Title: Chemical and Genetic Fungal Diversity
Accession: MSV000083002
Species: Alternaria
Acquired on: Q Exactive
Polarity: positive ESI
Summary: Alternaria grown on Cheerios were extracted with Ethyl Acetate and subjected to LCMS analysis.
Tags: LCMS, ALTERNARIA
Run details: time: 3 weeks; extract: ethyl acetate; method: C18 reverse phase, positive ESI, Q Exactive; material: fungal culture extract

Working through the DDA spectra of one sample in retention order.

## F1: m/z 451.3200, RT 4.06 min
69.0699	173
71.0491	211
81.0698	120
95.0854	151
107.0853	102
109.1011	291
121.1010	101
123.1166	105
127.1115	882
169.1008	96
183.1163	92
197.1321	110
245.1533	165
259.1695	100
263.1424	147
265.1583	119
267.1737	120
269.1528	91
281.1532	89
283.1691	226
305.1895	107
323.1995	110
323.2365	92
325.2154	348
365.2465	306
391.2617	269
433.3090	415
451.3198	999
Ion formula C30H43O3+; adduct and structure open. Confidence 1.00.
Peaks: 451.3198 precursor; 433.3090 C30H41O2+; 391.2617 C27H35O2+; 365.2465 C25H33O2+; 325.2154 C22H29O2+; 323.2365 C23H31O+; 323.1995 C22H27O2+; 305.1895 C22H25O+; 283.1691 C19H23O2+; 281.1532 C19H21O2+; 269.1528 C18H21O2+; 267.1737 C19H23O+; 265.1583 C19H21O+; 263.1424 C19H19O+; 259.1695 C17H23O2+; 245.1533 C16H21O2+; 197.1321 C15H17+; 183.1163 C14H15+; 169.1008 C13H13+; 127.1115 C8H15O+; 123.1166 C9H15+; 109.1011 C8H13+; 107.0853 C8H11+; 95.0854 C7H11+; 81.0698 C6H9+; 71.0491 C4H7O+; 69.0699 C5H9+

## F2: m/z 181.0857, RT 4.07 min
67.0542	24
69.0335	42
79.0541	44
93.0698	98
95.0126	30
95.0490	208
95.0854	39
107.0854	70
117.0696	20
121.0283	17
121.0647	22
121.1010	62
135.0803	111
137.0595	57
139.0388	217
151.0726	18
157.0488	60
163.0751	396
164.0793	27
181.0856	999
Ion formula C10H13O3+; adduct and structure open. Confidence 1.00.
Peaks: 181.0856 precursor; 163.0751 C10H11O2+; 139.0388 C7H7O3+; 137.0595 C8H9O2+; 135.0803 C9H11O+; 121.0647 C8H9O+; 121.0283 C7H5O2+; 117.0696 C9H9+; 107.0854 C8H11+; 95.0854 C7H11+; 95.0490 C6H7O+; 95.0126 C5H3O2+; 93.0698 C7H9+; 79.0541 C6H7+; 69.0335 C4H5O+; 67.0542 C5H7+

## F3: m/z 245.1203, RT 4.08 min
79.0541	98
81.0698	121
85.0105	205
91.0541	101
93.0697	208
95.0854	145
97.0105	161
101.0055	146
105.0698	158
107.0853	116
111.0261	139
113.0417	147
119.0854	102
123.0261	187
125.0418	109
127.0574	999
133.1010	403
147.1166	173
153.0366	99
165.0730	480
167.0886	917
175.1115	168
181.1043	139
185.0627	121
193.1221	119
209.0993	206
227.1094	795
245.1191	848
Ion formula C12H21O3S+; adduct and structure open. Confidence 0.99.
Peaks: 245.1191 precursor; 227.1094 C12H19O2S+; 209.0993 C12H17OS+; 193.1221 C12H17O2+; 185.0627 C9H13O2S+; 181.1043 C11H17S+; 175.1115 C12H15O+; 167.0886 C10H15S+; 165.0730 C10H13S+; 147.1166 C11H15+; 133.1010 C10H13+; 127.0574 C7H11S+; 125.0418 C7H9S+; 123.0261 C7H7S+; 119.0854 C9H11+; 113.0417 C6H9S+; 111.0261 C6H7S+; 107.0853 C8H11+; 105.0698 C8H9+; 101.0055 C4H5OS+; 97.0105 C5H5S+; 95.0854 C7H11+; 93.0697 C7H9+; 91.0541 C7H7+; 85.0105 C4H5S+; 81.0698 C6H9+; 79.0541 C6H7+

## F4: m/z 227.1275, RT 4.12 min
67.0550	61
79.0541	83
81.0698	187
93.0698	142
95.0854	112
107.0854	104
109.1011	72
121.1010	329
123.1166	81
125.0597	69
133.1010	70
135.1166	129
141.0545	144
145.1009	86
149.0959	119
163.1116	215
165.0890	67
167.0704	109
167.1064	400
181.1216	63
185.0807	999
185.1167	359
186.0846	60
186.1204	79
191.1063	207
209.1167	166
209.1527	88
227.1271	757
Ion formula C12H19O4+; adduct and structure open. Confidence 1.00.
Peaks: 227.1271 precursor; 209.1167 C12H17O3+; 191.1063 C12H15O2+; 185.1167 C10H17O3+; 185.0807 C9H13O4+; 181.1216 C11H17O2+; 167.1064 C10H15O2+; 167.0704 C9H11O3+; 163.1116 C11H15O+; 149.0959 C10H13O+; 145.1009 C11H13+; 141.0545 C7H9O3+; 135.1166 C10H15+; 133.1010 C10H13+; 125.0597 C7H9O2+; 123.1166 C9H15+; 109.1011 C8H13+; 107.0854 C8H11+; 95.0854 C7H11+; 93.0698 C7H9+; 81.0698 C6H9+; 79.0541 C6H7+; 67.0550 C5H7+

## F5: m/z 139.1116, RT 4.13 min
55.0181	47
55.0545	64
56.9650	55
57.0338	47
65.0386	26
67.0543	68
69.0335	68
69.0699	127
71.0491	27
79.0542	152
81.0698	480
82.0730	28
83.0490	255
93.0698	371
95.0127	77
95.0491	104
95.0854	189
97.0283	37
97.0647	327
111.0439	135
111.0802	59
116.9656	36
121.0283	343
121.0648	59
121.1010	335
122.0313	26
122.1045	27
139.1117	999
Ion formula C9H15O+; adduct and structure open. Confidence 1.00.
Peaks: 139.1117 precursor; 111.0802 C7H11O+; 97.0647 C6H9O+; 95.0854 C7H11+; 95.0491 C6H7O+; 93.0698 C7H9+; 83.0490 C5H7O+; 81.0698 C6H9+; 79.0542 C6H7+; 71.0491 C4H7O+; 69.0699 C5H9+; 69.0335 C4H5O+; 67.0543 C5H7+; 65.0386 C5H5+; 57.0338 C3H5O+; 55.0545 C4H7+; 55.0181 C3H3O+

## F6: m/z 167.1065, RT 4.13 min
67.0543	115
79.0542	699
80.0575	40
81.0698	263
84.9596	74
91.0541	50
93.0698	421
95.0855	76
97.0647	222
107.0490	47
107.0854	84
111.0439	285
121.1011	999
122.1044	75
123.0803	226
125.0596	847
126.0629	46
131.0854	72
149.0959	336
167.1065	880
Ion formula C10H15O2+; adduct and structure open. Confidence 1.00.
Peaks: 167.1065 precursor; 149.0959 C10H13O+; 131.0854 C10H11+; 125.0596 C7H9O2+; 123.0803 C8H11O+; 111.0439 C6H7O2+; 107.0854 C8H11+; 107.0490 C7H7O+; 97.0647 C6H9O+; 95.0855 C7H11+; 93.0698 C7H9+; 91.0541 C7H7+; 81.0698 C6H9+; 79.0542 C6H7+; 67.0543 C5H7+

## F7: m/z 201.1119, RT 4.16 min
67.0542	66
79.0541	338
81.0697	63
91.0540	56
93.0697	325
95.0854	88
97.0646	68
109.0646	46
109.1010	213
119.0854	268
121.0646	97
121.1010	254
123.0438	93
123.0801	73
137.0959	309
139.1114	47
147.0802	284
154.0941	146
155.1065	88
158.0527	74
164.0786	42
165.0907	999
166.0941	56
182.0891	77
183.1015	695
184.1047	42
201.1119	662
Ion formula C10H17O4+; adduct and structure open. Confidence 1.00.
Peaks: 201.1119 precursor; 183.1015 C10H15O3+; 165.0907 C10H13O2+; 155.1065 C9H15O2+; 147.0802 C10H11O+; 139.1114 C9H15O+; 137.0959 C9H13O+; 123.0801 C8H11O+; 123.0438 C7H7O2+; 121.0646 C8H9O+; 119.0854 C9H11+; 109.1010 C8H13+; 109.0646 C7H9O+; 97.0646 C6H9O+; 95.0854 C7H11+; 93.0697 C7H9+; 91.0540 C7H7+; 81.0697 C6H9+; 79.0541 C6H7+; 67.0542 C5H7+

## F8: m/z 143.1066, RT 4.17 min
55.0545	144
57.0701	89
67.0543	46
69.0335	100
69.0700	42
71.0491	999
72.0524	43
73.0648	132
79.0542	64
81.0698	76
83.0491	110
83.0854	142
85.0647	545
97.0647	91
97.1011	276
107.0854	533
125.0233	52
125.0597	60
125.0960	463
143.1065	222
Ion formula C8H15O2+; adduct and structure open. Confidence 1.00.
Peaks: 143.1065 precursor; 125.0960 C8H13O+; 107.0854 C8H11+; 97.1011 C7H13+; 97.0647 C6H9O+; 85.0647 C5H9O+; 83.0854 C6H11+; 83.0491 C5H7O+; 81.0698 C6H9+; 79.0542 C6H7+; 73.0648 C4H9O+; 71.0491 C4H7O+; 69.0700 C5H9+; 69.0335 C4H5O+; 67.0543 C5H7+; 57.0701 C4H9+; 55.0545 C4H7+

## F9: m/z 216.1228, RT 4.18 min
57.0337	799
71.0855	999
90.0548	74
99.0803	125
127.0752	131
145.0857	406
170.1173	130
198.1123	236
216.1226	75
Ion formula C10H18NO4+; adduct and structure open. Confidence 1.00.
Peaks: 216.1226 precursor; 198.1123 C10H16NO3+; 170.1173 C9H16NO2+; 145.0857 C7H13O3+; 127.0752 C7H11O2+; 99.0803 C6H11O+; 90.0548 C3H8NO2+; 71.0855 C5H11+; 57.0337 C3H5O+

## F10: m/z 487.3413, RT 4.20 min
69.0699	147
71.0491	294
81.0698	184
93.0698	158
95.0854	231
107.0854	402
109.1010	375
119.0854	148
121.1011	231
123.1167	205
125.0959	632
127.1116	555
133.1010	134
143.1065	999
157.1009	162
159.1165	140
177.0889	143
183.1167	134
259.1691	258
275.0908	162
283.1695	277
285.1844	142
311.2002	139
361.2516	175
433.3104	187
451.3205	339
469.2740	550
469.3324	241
Ion formula C30H47O5+; adduct and structure open. Confidence 1.00.
Peaks: 451.3205 C30H43O3+; 433.3104 C30H41O2+; 311.2002 C21H27O2+; 285.1844 C19H25O2+; 283.1695 C19H23O2+; 275.0908 C15H15O5+; 259.1691 C17H23O2+; 183.1167 C14H15+; 159.1165 C12H15+; 157.1009 C12H13+; 143.1065 C8H15O2+; 133.1010 C10H13+; 127.1116 C8H15O+; 125.0959 C8H13O+; 123.1167 C9H15+; 119.0854 C9H11+; 109.1010 C8H13+; 107.0854 C8H11+; 95.0854 C7H11+; 93.0698 C7H9+; 81.0698 C6H9+; 71.0491 C4H7O+; 69.0699 C5H9+

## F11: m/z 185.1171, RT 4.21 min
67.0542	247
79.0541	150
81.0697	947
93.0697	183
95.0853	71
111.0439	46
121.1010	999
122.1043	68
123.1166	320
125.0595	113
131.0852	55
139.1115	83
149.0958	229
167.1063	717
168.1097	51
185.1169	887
Ion formula C10H17O3+; adduct and structure open. Confidence 1.00.
Peaks: 185.1169 precursor; 167.1063 C10H15O2+; 149.0958 C10H13O+; 139.1115 C9H15O+; 131.0852 C10H11+; 125.0595 C7H9O2+; 123.1166 C9H15+; 111.0439 C6H7O2+; 95.0853 C7H11+; 93.0697 C7H9+; 81.0697 C6H9+; 79.0541 C6H7+; 67.0542 C5H7+

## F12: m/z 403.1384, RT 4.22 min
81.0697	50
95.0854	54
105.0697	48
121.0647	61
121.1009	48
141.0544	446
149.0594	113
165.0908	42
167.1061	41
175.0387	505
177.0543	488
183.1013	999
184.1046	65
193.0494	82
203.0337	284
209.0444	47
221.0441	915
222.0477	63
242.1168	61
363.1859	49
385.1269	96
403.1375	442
C21H23O8+; most likely C21H22O8 as [M+H]+. No structure assigned. Confidence 0.92.
Peaks: 403.1375 precursor; 385.1269 C21H21O7+; 221.0441 C11H9O5+; 209.0444 C10H9O5+; 203.0337 C11H7O4+; 193.0494 C10H9O4+; 183.1013 C10H15O3+; 177.0543 C10H9O3+; 175.0387 C10H7O3+; 167.1061 C10H15O2+; 165.0908 C10H13O2+; 149.0594 C9H9O2+; 141.0544 C7H9O3+; 121.0647 C8H9O+; 105.0697 C8H9+; 95.0854 C7H11+; 81.0697 C6H9+

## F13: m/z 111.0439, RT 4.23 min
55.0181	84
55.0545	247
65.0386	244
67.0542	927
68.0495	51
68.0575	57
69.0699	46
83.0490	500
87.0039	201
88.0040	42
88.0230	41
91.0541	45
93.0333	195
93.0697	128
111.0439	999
Ion formula C6H7O2+; adduct and structure open. Confidence 1.00.
Peaks: 111.0439 precursor; 93.0333 C6H5O+; 83.0490 C5H7O+; 67.0542 C5H7+; 65.0386 C5H5+; 55.0545 C4H7+; 55.0181 C3H3O+

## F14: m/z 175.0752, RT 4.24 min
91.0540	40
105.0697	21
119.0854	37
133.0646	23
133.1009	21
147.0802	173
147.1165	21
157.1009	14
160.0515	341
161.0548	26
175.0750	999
Ion formula C11H11O2+; adduct and structure open. Confidence 1.00.
Peaks: 175.0750 precursor; 160.0515 C10H8O2+•; 147.0802 C10H11O+; 133.0646 C9H9O+; 119.0854 C9H11+; 105.0697 C8H9+; 91.0540 C7H7+

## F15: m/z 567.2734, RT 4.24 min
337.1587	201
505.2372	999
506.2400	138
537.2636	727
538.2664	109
Not annotated.

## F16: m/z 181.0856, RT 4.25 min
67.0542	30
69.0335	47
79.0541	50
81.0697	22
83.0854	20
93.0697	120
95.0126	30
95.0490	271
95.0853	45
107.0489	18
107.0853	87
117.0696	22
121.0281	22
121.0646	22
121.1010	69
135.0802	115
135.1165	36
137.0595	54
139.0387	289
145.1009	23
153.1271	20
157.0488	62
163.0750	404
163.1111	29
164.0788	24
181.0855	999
Ion formula C10H13O3+; adduct and structure open. Confidence 1.00.
Peaks: 181.0855 precursor; 163.0750 C10H11O2+; 139.0387 C7H7O3+; 137.0595 C8H9O2+; 135.0802 C9H11O+; 121.0646 C8H9O+; 121.0281 C7H5O2+; 117.0696 C9H9+; 107.0853 C8H11+; 107.0489 C7H7O+; 95.0853 C7H11+; 95.0490 C6H7O+; 95.0126 C5H3O2+; 93.0697 C7H9+; 83.0854 C6H11+; 81.0697 C6H9+; 79.0541 C6H7+; 69.0335 C4H5O+; 67.0542 C5H7+

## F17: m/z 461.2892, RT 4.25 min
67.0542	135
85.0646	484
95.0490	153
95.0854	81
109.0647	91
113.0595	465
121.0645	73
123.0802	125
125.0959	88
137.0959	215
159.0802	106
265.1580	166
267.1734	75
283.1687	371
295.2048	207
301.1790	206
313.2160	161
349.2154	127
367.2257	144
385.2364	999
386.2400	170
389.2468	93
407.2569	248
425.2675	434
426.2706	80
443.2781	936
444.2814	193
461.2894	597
Ion formula C27H41O6+; adduct and structure open. Confidence 1.00.
Peaks: 461.2894 precursor; 443.2781 C27H39O5+; 425.2675 C27H37O4+; 407.2569 C27H35O3+; 389.2468 C27H33O2+; 385.2364 C24H33O4+; 367.2257 C24H31O3+; 349.2154 C24H29O2+; 313.2160 C21H29O2+; 301.1790 C19H25O3+; 295.2048 C21H27O+; 283.1687 C19H23O2+; 267.1734 C19H23O+; 159.0802 C11H11O+; 137.0959 C9H13O+; 125.0959 C8H13O+; 123.0802 C8H11O+; 121.0645 C8H9O+; 113.0595 C6H9O2+; 109.0647 C7H9O+; 95.0854 C7H11+; 95.0490 C6H7O+; 85.0646 C5H9O+; 67.0542 C5H7+

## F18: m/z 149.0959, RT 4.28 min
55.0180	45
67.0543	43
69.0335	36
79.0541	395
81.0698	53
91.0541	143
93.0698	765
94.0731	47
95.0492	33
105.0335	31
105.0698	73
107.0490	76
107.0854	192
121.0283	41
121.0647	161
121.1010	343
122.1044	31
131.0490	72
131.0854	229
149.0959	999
Ion formula C10H13O+; adduct and structure open. Confidence 1.00.
Peaks: 149.0959 precursor; 131.0854 C10H11+; 121.0647 C8H9O+; 107.0854 C8H11+; 107.0490 C7H7O+; 105.0698 C8H9+; 105.0335 C7H5O+; 95.0492 C6H7O+; 93.0698 C7H9+; 91.0541 C7H7+; 81.0698 C6H9+; 79.0541 C6H7+; 69.0335 C4H5O+; 67.0543 C5H7+; 55.0180 C3H3O+

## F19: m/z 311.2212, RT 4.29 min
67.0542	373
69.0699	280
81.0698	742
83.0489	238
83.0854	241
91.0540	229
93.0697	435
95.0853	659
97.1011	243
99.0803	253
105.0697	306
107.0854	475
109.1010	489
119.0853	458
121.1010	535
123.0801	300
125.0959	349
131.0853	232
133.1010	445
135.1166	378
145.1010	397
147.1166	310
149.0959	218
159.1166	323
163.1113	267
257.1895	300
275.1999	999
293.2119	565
Ion formula C18H31O4+; adduct and structure open. Confidence 1.00.
Peaks: 275.1999 C18H27O2+; 257.1895 C18H25O+; 163.1113 C11H15O+; 159.1166 C12H15+; 149.0959 C10H13O+; 147.1166 C11H15+; 145.1010 C11H13+; 135.1166 C10H15+; 133.1010 C10H13+; 131.0853 C10H11+; 125.0959 C8H13O+; 123.0801 C8H11O+; 119.0853 C9H11+; 109.1010 C8H13+; 107.0854 C8H11+; 105.0697 C8H9+; 99.0803 C6H11O+; 97.1011 C7H13+; 95.0853 C7H11+; 93.0697 C7H9+; 91.0540 C7H7+; 83.0854 C6H11+; 83.0489 C5H7O+; 81.0698 C6H9+; 69.0699 C5H9+; 67.0542 C5H7+

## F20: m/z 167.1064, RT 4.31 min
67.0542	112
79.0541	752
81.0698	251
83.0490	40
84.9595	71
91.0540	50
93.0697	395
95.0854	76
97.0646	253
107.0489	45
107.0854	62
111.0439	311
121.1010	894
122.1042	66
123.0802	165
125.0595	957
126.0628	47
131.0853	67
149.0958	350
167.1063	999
Ion formula C10H15O2+; adduct and structure open. Confidence 1.00.
Peaks: 167.1063 precursor; 149.0958 C10H13O+; 131.0853 C10H11+; 125.0595 C7H9O2+; 123.0802 C8H11O+; 111.0439 C6H7O2+; 107.0854 C8H11+; 107.0489 C7H7O+; 97.0646 C6H9O+; 95.0854 C7H11+; 93.0697 C7H9+; 91.0540 C7H7+; 83.0490 C5H7O+; 81.0698 C6H9+; 79.0541 C6H7+; 67.0542 C5H7+

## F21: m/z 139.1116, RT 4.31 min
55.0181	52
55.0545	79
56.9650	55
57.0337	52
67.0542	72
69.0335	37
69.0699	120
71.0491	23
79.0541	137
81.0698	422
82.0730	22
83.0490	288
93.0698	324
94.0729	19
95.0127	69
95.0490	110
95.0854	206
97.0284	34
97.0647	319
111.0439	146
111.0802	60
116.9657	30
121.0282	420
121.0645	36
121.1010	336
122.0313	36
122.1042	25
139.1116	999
Ion formula C9H15O+; adduct and structure open. Confidence 1.00.
Peaks: 139.1116 precursor; 111.0802 C7H11O+; 97.0647 C6H9O+; 95.0854 C7H11+; 95.0490 C6H7O+; 93.0698 C7H9+; 83.0490 C5H7O+; 81.0698 C6H9+; 79.0541 C6H7+; 71.0491 C4H7O+; 69.0699 C5H9+; 69.0335 C4H5O+; 67.0542 C5H7+; 57.0337 C3H5O+; 55.0545 C4H7+; 55.0181 C3H3O+

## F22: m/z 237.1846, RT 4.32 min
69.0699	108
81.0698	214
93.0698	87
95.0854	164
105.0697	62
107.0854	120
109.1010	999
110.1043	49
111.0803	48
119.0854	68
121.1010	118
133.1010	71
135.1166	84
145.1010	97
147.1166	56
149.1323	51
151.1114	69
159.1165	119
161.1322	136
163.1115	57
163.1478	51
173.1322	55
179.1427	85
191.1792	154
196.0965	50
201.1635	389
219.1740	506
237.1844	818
Ion formula C15H25O2+; adduct and structure open. Confidence 0.99.
Peaks: 237.1844 precursor; 219.1740 C15H23O+; 201.1635 C15H21+; 191.1792 C14H23+; 179.1427 C12H19O+; 173.1322 C13H17+; 163.1478 C12H19+; 163.1115 C11H15O+; 161.1322 C12H17+; 159.1165 C12H15+; 151.1114 C10H15O+; 149.1323 C11H17+; 147.1166 C11H15+; 135.1166 C10H15+; 133.1010 C10H13+; 119.0854 C9H11+; 111.0803 C7H11O+; 109.1010 C8H13+; 107.0854 C8H11+; 105.0697 C8H9+; 95.0854 C7H11+; 93.0698 C7H9+; 81.0698 C6H9+; 69.0699 C5H9+
